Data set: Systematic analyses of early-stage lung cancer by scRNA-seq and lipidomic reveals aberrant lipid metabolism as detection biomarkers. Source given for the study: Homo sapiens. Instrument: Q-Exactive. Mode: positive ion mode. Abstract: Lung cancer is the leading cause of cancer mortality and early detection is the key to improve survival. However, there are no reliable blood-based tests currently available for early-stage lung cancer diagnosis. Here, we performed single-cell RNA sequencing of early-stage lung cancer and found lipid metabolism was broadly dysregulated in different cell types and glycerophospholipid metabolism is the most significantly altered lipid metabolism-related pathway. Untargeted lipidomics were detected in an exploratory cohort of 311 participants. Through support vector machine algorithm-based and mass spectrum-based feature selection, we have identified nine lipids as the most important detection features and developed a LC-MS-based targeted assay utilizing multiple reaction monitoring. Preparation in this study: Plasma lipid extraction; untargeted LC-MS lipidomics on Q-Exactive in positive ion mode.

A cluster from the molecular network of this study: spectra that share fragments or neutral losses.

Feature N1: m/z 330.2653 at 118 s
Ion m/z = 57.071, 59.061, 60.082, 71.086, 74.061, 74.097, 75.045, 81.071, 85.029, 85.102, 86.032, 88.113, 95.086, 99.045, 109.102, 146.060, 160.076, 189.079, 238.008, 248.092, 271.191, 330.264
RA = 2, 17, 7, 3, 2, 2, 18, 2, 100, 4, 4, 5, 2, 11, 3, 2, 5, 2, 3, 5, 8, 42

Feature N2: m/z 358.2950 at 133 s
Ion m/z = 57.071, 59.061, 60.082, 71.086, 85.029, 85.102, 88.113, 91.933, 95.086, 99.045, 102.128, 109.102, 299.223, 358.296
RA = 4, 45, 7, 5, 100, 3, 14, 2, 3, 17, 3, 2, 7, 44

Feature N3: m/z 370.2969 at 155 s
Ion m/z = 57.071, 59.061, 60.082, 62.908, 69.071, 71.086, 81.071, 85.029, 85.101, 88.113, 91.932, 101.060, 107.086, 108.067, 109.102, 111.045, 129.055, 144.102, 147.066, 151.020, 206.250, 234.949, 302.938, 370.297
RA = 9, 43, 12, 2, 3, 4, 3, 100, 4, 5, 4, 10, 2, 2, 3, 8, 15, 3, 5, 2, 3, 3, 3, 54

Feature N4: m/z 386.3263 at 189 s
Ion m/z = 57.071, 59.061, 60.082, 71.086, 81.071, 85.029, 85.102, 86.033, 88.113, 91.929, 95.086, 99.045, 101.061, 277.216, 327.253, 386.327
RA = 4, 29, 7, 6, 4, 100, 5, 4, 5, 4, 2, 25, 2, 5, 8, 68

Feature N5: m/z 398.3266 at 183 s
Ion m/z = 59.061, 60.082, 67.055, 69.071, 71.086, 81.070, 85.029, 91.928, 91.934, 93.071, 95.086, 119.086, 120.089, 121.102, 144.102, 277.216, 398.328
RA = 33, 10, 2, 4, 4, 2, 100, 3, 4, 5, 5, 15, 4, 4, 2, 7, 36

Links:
N4 vs N2: delta m/z 28.031, +C2H4
N5 vs N4: delta m/z 12.000, +C
N4 vs N1: delta m/z 56.061, +C4H8
N4 vs N3: delta m/z 16.029, +CH4

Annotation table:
N4: [M+H]+ of CAR 15:0, C22H43NO4 (rule-based lipid annotation).
N2: [M+H]+ of CAR 13:0, C20H39NO4 (rule-based lipid annotation).
N5: Main product ions: 119.086 C9H11+, 93.071 C7H9+, 85.029 C4H5O2+, 60.082 C3H10N+. Lipid: CAR 16:1 (C23H43NO4, [M+H]+).
N1: Lipid: CAR 11:0 (C18H35NO4, [M+H]+).
N3: Composition C21H40NO4+; not identified further. Class: Fatty Acyls.
